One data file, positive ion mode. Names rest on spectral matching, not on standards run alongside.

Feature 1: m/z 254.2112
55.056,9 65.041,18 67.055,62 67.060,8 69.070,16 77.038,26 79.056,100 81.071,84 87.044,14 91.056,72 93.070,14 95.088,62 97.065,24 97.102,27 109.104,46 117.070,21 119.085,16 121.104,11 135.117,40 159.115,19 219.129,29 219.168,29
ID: Ion formula C15H28NO2+; adduct and structure open. Estimated probability 0.99. RT 5.6 min.
Peaks:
- m/z 159.115 C12H15+ loss of C3H13NO2
- m/z 135.117 C10H15+ loss of C5H13NO2
- m/z 119.085 C9H11+ loss of C6H17NO2
- m/z 117.070 C9H9+ loss of C6H19NO2
- m/z 97.102 C7H13+ loss of C8H15NO2
- m/z 97.065 C6H9O+ loss of C9H19NO
- m/z 93.070 C7H9+ loss of C8H19NO2
- m/z 91.056 C7H7+ loss of C8H21NO2
- m/z 87.044 C4H7O2+ loss of C11H21N
- m/z 81.071 C6H9+ loss of C9H19NO2
- m/z 79.056 C6H7+ loss of C9H21NO2
- m/z 77.038 C6H5+ loss of C9H23NO2
- m/z 69.070 C5H9+ loss of C10H19NO2
- m/z 67.055 C5H7+ loss of C10H21NO2
- m/z 55.056 C4H7+ loss of C11H21NO2

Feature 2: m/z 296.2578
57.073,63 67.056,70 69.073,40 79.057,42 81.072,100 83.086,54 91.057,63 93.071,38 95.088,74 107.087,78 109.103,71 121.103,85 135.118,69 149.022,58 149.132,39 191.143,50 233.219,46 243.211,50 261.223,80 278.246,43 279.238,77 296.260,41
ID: Ion formula C18H34NO2+; adduct and structure open. Estimated probability 0.92. RT 5.6 min.
Peaks:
- m/z 296.260 precursor
- m/z 278.246 C18H32NO+ loss of H2O
- m/z 261.223 C18H29O+ loss of H2O + NH3
- m/z 243.211 C18H27+ loss of 2 H2O + NH3
- m/z 149.132 C11H17+ loss of C7H17NO2
- m/z 135.118 C10H15+ loss of C8H19NO2
- m/z 121.103 C9H13+ loss of C9H21NO2
- m/z 109.103 C8H13+ loss of C10H21NO2
- m/z 107.087 C8H11+ loss of C10H23NO2
- m/z 93.071 C7H9+
- m/z 83.086 C6H11+
- m/z 81.072 C6H9+
- m/z 67.056 C5H7+

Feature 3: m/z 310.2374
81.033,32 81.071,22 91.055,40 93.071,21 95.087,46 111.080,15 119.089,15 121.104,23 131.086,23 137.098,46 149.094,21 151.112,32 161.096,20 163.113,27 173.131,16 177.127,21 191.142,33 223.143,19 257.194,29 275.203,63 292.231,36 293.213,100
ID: Ion formula C18H32NO3+; adduct and structure open. Estimated probability 1.00. RT 5.6 min.
Peaks:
- m/z 293.213 C18H29O3+ loss of NH3
- m/z 292.231 C18H30NO2+ loss of H2O
- m/z 275.203 C18H27O2+ loss of H2O + NH3
- m/z 191.142 C13H19O+ loss of C5H13NO2
- m/z 177.127 C12H17O+ loss of C6H15NO2
- m/z 163.113 C11H15O+ loss of C7H17NO2
- m/z 161.096 C11H13O+ loss of C7H19NO2
- m/z 151.112 C10H15O+ loss of C8H17NO2
- m/z 137.098 C9H13O+ loss of C9H19NO2
- m/z 131.086 C10H11+ loss of C8H21NO3
- m/z 111.080 C7H11O+ loss of C11H21NO2
- m/z 95.087 C7H11+
- m/z 93.071 C7H9+
- m/z 91.055 C7H7+
- m/z 81.071 C6H9+
- m/z 81.033 C5H5O+

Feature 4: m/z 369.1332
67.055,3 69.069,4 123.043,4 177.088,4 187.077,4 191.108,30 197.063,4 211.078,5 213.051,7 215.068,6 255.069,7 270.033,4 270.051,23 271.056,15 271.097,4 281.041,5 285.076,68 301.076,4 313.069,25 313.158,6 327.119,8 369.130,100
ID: C21H21O6+; most likely C21H20O6 as [M+H]+. No structure assigned. Estimated probability 0.90. RT 5.6 min.
Chance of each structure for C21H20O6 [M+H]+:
- Glycycoumarin, COc1c(CC=C(C)C)c(O)cc2oc(=O)c(-c3ccc(O)cc3O)cc12: 26%
- Kwakhurin, COc1c(O)cc(O)c(-c2coc3cc(O)ccc3c2=O)c1CC=C(C)C: 5%
- none of these: 69%
Peaks:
- m/z 369.130 precursor
- m/z 313.069 C17H13O6+ loss of C4H8
- m/z 285.076 C16H13O5+ loss of C5H8O
- m/z 271.097 C16H15O4+ loss of C5H6O2
- m/z 255.069 C15H11O4+ loss of C6H10O2
- m/z 211.078 C14H11O2+ loss of C7H10O4
- m/z 191.108 C12H15O2+ loss of C9H6O4
- m/z 187.077 C12H11O2+ loss of C9H10O4
- m/z 123.043 C7H7O2+
- m/z 69.069 C5H9+
- m/z 67.055 C5H7+

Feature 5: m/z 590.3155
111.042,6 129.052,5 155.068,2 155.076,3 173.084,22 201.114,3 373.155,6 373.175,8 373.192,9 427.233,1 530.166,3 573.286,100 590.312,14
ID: Ion formula C28H48NO12+; adduct and structure open. Estimated probability 0.97. RT 5.6 min.
Peaks:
- m/z 590.312 precursor
- m/z 573.286 C28H45O12+ loss of NH3
- m/z 373.155 C17H25O9+

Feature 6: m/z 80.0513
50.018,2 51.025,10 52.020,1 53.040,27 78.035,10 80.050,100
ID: Ion formula C5H6N+; adduct and structure open. Estimated probability 0.91. RT 5.7 min.
Peaks:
- m/z 80.050 precursor
- m/z 53.040 C4H5+ loss of HCN

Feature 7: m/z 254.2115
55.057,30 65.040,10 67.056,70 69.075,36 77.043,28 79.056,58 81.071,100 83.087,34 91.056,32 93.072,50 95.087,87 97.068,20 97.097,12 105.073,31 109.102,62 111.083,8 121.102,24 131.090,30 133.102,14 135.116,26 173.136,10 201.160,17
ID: Ion formula C15H28NO2+; adduct and structure open. Estimated probability 1.00. RT 5.7 min.
Peaks:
- m/z 135.116 C10H15+ loss of C5H13NO2
- m/z 133.102 C10H13+ loss of C5H15NO2
- m/z 121.102 C9H13+ loss of C6H15NO2
- m/z 109.102 C8H13+ loss of C7H15NO2
- m/z 95.087 C7H11+ loss of C8H17NO2
- m/z 93.072 C7H9+ loss of C8H19NO2
- m/z 91.056 C7H7+ loss of C8H21NO2
- m/z 83.087 C6H11+ loss of C9H17NO2
- m/z 81.071 C6H9+ loss of C9H19NO2
- m/z 79.056 C6H7+ loss of C9H21NO2
- m/z 67.056 C5H7+ loss of C10H21NO2
- m/z 65.040 C5H5+ loss of C10H23NO2

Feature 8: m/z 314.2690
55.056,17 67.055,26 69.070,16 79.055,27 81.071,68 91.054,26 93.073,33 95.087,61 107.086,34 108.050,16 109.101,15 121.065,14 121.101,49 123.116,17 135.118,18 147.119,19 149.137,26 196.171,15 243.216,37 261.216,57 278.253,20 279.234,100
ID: Ion formula C18H36NO3+; adduct and structure open. Estimated probability 1.00. RT 5.7 min.
Peaks:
- m/z 279.234 C18H31O2+ loss of H2O + NH3
- m/z 196.171 C12H22NO+ loss of C6H14O2
- m/z 135.118 C10H15+ loss of C8H21NO3
- m/z 123.116 C9H15+ loss of C9H21NO3
- m/z 121.101 C9H13+ loss of C9H23NO3
- m/z 121.065 C8H9O+ loss of C10H27NO2
- m/z 109.101 C8H13+
- m/z 107.086 C8H11+
- m/z 95.087 C7H11+
- m/z 91.054 C7H7+
- m/z 81.071 C6H9+
- m/z 79.055 C6H7+
- m/z 69.070 C5H9+
- m/z 67.055 C5H7+

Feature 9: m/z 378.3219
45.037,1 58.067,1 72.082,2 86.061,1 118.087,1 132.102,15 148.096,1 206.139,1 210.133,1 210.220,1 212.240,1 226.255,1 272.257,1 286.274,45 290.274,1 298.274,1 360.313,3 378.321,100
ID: Ion formula C20H44NO5+; adduct and structure open. Estimated probability 0.97. RT 5.8 min.
Chance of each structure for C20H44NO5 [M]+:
- CCCCCCCCCCCC[N+](CCO)(CC(O)CO)CC(O)CO (in silico): 20%
- none of these: 80%
Peaks:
- m/z 378.321 precursor
- m/z 360.313 C20H42NO4+ loss of H2O
- m/z 286.274 C17H36NO2+ loss of C3H8O3
- m/z 132.102 C6H14NO2+
- m/z 72.082 C4H10N+

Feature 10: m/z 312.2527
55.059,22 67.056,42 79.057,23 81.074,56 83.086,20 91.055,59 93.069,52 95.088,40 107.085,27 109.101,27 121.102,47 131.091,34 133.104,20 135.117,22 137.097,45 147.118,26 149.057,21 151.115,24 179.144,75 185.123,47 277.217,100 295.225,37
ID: Ion formula C18H34NO3+; adduct and structure open. Estimated probability 1.00. RT 5.9 min.
Peaks:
- m/z 295.225 C18H31O3+ loss of NH3
- m/z 277.217 C18H29O2+ loss of H2O + NH3
- m/z 179.144 C12H19O+ loss of C6H15NO2
- m/z 147.118 C11H15+ loss of C7H19NO3
- m/z 137.097 C9H13O+ loss of C9H21NO2
- m/z 135.117 C10H15+ loss of C8H19NO3
- m/z 121.102 C9H13+ loss of C9H21NO3
- m/z 109.101 C8H13+
- m/z 107.085 C8H11+
- m/z 93.069 C7H9+
- m/z 91.055 C7H7+
- m/z 83.086 C6H11+
- m/z 67.056 C5H7+

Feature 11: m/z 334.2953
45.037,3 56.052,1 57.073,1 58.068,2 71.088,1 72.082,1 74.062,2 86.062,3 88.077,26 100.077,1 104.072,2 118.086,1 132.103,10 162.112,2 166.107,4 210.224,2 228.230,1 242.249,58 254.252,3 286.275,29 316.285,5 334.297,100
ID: C18H40NO4+; most likely C18H39NO4 as [M+H]+. No structure assigned. Class: Organonitrogen compounds. Estimated probability 0.93. RT 5.9 min.
Chance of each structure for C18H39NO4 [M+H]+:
- CCCCCCCCCCCC[N+]([O-])(CCO)CCOCCO (in silico): 12%
- 3-[2,3-dihydroxypropyl(dodecyl)amino]propane-1,2-diol, CCCCCCCCCCCCN(CC(O)CO)CC(O)CO: 11%
- none of these: 77%
Peaks:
- m/z 334.297 precursor
- m/z 316.285 C18H38NO3+ loss of H2O
- m/z 286.275 C17H36NO2+ loss of CH4O2
- m/z 242.249 C15H32NO+ loss of C3H8O3
- m/z 166.107 C6H16NO4+ loss of C12H24
- m/z 132.103 C6H14NO2+
- m/z 88.077 C4H10NO+
- m/z 86.062 C4H8NO+

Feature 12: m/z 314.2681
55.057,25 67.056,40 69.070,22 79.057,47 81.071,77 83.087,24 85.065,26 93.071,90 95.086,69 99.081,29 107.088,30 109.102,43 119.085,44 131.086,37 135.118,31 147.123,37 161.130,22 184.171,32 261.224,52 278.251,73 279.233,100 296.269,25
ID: Ion formula C18H36NO3+; adduct and structure open. Estimated probability 1.00. RT 5.9 min.
Peaks:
- m/z 279.233 C18H31O2+ loss of H2O + NH3
- m/z 278.251 C18H32NO+ loss of 2 H2O
- m/z 261.224 C18H29O+ loss of 2 H2O + NH3
- m/z 184.171 C11H22NO+ loss of C7H14O2
- m/z 135.118 C10H15+ loss of C8H21NO3
- m/z 131.086 C10H11+ loss of C8H25NO3
- m/z 119.085 C9H11+ loss of C9H25NO3
- m/z 109.102 C8H13+
- m/z 99.081 C6H11O+
- m/z 95.086 C7H11+
- m/z 93.071 C7H9+
- m/z 85.065 C5H9O+
- m/z 83.087 C6H11+
- m/z 81.071 C6H9+
- m/z 69.070 C5H9+
- m/z 67.056 C5H7+

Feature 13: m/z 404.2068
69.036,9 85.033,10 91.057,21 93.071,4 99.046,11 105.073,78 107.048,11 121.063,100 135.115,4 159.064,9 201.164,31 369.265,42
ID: Ion formula C22H30NO6+; adduct and structure open. This ion alone may not settle the call. Estimated probability 0.96. RT 5.9 min.
Peaks:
- m/z 201.164 C15H21+
- m/z 159.064 C7H11O4+
- m/z 121.063 C8H9O+
- m/z 107.048 C7H7O+
- m/z 99.046 C5H7O2+

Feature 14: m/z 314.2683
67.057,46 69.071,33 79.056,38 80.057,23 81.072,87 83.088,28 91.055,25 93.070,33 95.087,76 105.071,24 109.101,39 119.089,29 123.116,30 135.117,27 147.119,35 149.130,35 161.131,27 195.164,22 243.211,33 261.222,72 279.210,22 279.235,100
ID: Ion formula C18H36NO3+; adduct and structure open. Estimated probability 1.00. RT 5.9 min.
Peaks:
- m/z 279.235 C18H31O2+ loss of H2O + NH3
- m/z 261.222 C18H29O+ loss of 2 H2O + NH3
- m/z 243.211 C18H27+ loss of H9NO3
- m/z 161.131 C12H17+ loss of C6H19NO3
- m/z 135.117 C10H15+ loss of C8H21NO3
- m/z 123.116 C9H15+ loss of C9H21NO3
- m/z 109.101 C8H13+
- m/z 105.071 C8H9+
- m/z 95.087 C7H11+
- m/z 93.070 C7H9+
- m/z 91.055 C7H7+
- m/z 83.088 C6H11+
- m/z 79.056 C6H7+
- m/z 69.071 C5H9+

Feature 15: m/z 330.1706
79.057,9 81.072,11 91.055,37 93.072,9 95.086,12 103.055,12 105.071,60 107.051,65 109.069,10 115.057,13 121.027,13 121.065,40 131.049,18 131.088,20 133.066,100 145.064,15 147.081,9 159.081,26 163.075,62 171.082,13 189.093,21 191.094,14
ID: Ion formula C19H24NO4+; adduct and structure open. Estimated probability 1.00. RT 5.9 min.
Peaks:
- m/z 189.093 C12H13O2+ loss of C7H11NO2
- m/z 171.082 C12H11O+ loss of C7H13NO3
- m/z 163.075 C10H11O2+ loss of C9H13NO2
- m/z 159.081 C11H11O+ loss of C8H13NO3
- m/z 147.081 C10H11O+ loss of C9H13NO3
- m/z 145.064 C10H9O+ loss of C9H15NO3
- m/z 133.066 C9H9O+ loss of C10H15NO3
- m/z 131.088 C10H11+ loss of C9H13NO4
- m/z 131.049 C9H7O+ loss of C10H17NO3
- m/z 121.065 C8H9O+
- m/z 107.051 C7H7O+
- m/z 105.071 C8H9+
- m/z 103.055 C8H7+
- m/z 95.086 C7H11+
- m/z 91.055 C7H7+
- m/z 81.072 C6H9+

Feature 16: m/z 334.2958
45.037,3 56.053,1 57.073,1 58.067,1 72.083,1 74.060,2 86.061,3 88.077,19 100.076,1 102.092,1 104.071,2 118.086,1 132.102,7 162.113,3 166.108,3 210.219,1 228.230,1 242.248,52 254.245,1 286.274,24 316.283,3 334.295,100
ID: C18H40NO4+; most likely C18H39NO4 as [M+H]+. No structure assigned. Class: Organonitrogen compounds. Estimated probability 0.93. RT 5.9 min.
Chance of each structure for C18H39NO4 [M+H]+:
- CCCCCCCCCCCC[N+]([O-])(CCO)CCOCCO (in silico): 12%
- 3-[2,3-dihydroxypropyl(dodecyl)amino]propane-1,2-diol, CCCCCCCCCCCCN(CC(O)CO)CC(O)CO: 11%
- none of these: 77%
Peaks:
- m/z 334.295 precursor
- m/z 316.283 C18H38NO3+ loss of H2O
- m/z 286.274 C17H36NO2+ loss of CH4O2
- m/z 242.248 C15H32NO+ loss of C3H8O3
- m/z 166.108 C6H16NO4+ loss of C12H24
- m/z 162.113 C7H16NO3+ loss of C11H24O
- m/z 132.102 C6H14NO2+
- m/z 104.071 C4H10NO2+
- m/z 88.077 C4H10NO+
- m/z 86.061 C4H8NO+

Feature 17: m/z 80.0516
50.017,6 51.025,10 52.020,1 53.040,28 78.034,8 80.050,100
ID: Ion formula C5H6N+; adduct and structure open. Class: Pyridines and derivatives. Estimated probability 0.91. RT 5.9 min.
Peaks:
- m/z 80.050 precursor
- m/z 53.040 C4H5+ loss of HCN
- m/z 51.025 C4H3+ loss of CH3N

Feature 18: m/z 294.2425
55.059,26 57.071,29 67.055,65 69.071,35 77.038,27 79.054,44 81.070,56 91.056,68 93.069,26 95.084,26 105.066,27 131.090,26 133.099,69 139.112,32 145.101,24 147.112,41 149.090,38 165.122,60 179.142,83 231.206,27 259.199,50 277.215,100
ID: Ion formula C18H32NO2+; adduct and structure open. Estimated probability 0.99. RT 5.9 min.
Peaks:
- m/z 277.215 C18H29O2+ loss of NH3
- m/z 179.142 C12H19O+ loss of C6H13NO
- m/z 145.101 C11H13+ loss of C7H19NO2
- m/z 139.112 C9H15O+ loss of C9H17NO
- m/z 95.084 C7H11+ loss of C11H21NO2
- m/z 93.069 C7H9+
- m/z 91.056 C7H7+
- m/z 81.070 C6H9+
- m/z 79.054 C6H7+
- m/z 77.038 C6H5+
- m/z 69.071 C5H9+
- m/z 67.055 C5H7+
- m/z 57.071 C4H9+

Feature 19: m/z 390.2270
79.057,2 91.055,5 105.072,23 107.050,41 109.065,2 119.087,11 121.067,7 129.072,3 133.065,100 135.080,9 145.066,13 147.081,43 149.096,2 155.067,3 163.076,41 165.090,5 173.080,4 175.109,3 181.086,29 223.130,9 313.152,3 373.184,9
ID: Ion formula C22H32NO5+; adduct and structure open. Estimated probability 0.99. RT 5.9 min.
Peaks:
- m/z 181.086 C10H13O3+
- m/z 165.090 C10H13O2+
- m/z 163.076 C10H11O2+
- m/z 147.081 C10H11O+
- m/z 145.066 C10H9O+
- m/z 135.080 C9H11O+
- m/z 133.065 C9H9O+
- m/z 121.067 C8H9O+
- m/z 119.087 C9H11+
- m/z 107.050 C7H7O+
- m/z 105.072 C8H9+
- m/z 91.055 C7H7+

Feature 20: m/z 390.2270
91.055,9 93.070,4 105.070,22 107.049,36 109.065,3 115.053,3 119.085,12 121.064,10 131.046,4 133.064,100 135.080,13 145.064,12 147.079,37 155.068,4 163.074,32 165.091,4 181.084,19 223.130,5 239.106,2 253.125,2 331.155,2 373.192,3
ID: Ion formula C22H32NO5+; adduct and structure open. Estimated probability 0.99. RT 6.0 min.
Peaks:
- m/z 165.091 C10H13O2+
- m/z 147.079 C10H11O+
- m/z 145.064 C10H9O+
- m/z 135.080 C9H11O+
- m/z 133.064 C9H9O+
- m/z 121.064 C8H9O+
- m/z 119.085 C9H11+
- m/z 107.049 C7H7O+
- m/z 105.070 C8H9+
- m/z 93.070 C7H9+
- m/z 91.055 C7H7+

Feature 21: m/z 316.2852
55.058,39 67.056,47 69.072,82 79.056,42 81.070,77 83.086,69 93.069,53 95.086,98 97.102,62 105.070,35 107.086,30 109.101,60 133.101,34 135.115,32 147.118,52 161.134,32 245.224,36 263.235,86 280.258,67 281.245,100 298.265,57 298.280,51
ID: Ion formula C18H38NO3+; adduct and structure open. Estimated probability 1.00. RT 6.0 min.
Peaks:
- m/z 281.245 C18H33O2+ loss of H2O + NH3
- m/z 263.235 C18H31O+ loss of 2 H2O + NH3
- m/z 245.224 C18H29+ loss of H9NO3
- m/z 161.134 C12H17+ loss of C6H21NO3
- m/z 147.118 C11H15+ loss of C7H23NO3
- m/z 133.101 C10H13+ loss of C8H25NO3
- m/z 109.101 C8H13+
- m/z 107.086 C8H11+
- m/z 105.070 C8H9+
- m/z 97.102 C7H13+
- m/z 95.086 C7H11+
- m/z 93.069 C7H9+
- m/z 83.086 C6H11+
- m/z 81.070 C6H9+
- m/z 79.056 C6H7+
- m/z 67.056 C5H7+

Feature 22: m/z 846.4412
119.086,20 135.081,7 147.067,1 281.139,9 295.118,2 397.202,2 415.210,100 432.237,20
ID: Unassigned. RT 6.0 min.

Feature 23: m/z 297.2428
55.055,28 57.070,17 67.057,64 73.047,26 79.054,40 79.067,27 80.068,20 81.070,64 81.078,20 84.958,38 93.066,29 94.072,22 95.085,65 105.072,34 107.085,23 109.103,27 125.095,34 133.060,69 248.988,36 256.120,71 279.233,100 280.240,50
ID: Ion formula C18H33O3+; adduct and structure open. Estimated probability 0.97. RT 6.1 min.
Peaks:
- m/z 279.233 C18H31O2+ loss of H2O
- m/z 125.095 C8H13O+ loss of C10H20O2
- m/z 109.103 C8H13+ loss of C10H20O3
- m/z 107.085 C8H11+ loss of C10H22O3
- m/z 105.072 C8H9+ loss of C10H24O3
- m/z 95.085 C7H11+
- m/z 81.070 C6H9+
- m/z 79.054 C6H7+
- m/z 57.070 C4H9+
- m/z 55.055 C4H7+

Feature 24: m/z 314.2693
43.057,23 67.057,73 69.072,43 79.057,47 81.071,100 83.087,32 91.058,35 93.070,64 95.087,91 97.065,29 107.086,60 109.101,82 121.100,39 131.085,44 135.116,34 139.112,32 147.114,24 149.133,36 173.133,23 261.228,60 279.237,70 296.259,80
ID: Ion formula C18H36NO3+; adduct and structure open. Estimated probability 1.00. RT 6.1 min.
Peaks:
- m/z 296.259 C18H34NO2+ loss of H2O
- m/z 149.133 C11H17+ loss of C7H19NO3
- m/z 139.112 C9H15O+ loss of C9H21NO2
- m/z 135.116 C10H15+ loss of C8H21NO3
- m/z 131.085 C10H11+ loss of C8H25NO3
- m/z 121.100 C9H13+ loss of C9H23NO3
- m/z 109.101 C8H13+
- m/z 107.086 C8H11+
- m/z 97.065 C6H9O+
- m/z 95.087 C7H11+
- m/z 93.070 C7H9+
- m/z 83.087 C6H11+
- m/z 81.071 C6H9+

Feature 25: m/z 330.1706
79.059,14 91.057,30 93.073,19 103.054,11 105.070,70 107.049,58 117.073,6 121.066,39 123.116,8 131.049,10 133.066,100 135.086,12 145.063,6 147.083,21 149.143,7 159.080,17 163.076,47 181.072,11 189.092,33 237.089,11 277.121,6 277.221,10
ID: [M+NH4]+ of C19H20O4. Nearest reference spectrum 2,2`-{Methylenebis[(4,1-phenylene)oxymethylene]}bis(oxirane), c1cc(OCC2CO2)ccc1Cc1ccc(OCC2CO2)cc1; the fit is partial, so an isomer is as likely. RT 6.1 min.
Peaks:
- m/z 237.089 C16H13O2+ loss of C3H11NO2
- m/z 189.092 C12H13O2+ loss of C7H11NO2
- m/z 163.076 C10H11O2+ loss of C9H13NO2
- m/z 159.080 C11H11O+ loss of C8H13NO3
- m/z 133.066 C9H9O+ loss of C10H15NO3
- m/z 121.066 C8H9O+
- m/z 107.049 C7H7O+
- m/z 103.054 C8H7+

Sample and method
MS platform: TripleTOF 5600
Run type: pooled QC
Method: positive mode, TripleTOF 5600
Title: Nitrogen deposition soil samples
Tags: untargeted soil metabolomics
MassIVE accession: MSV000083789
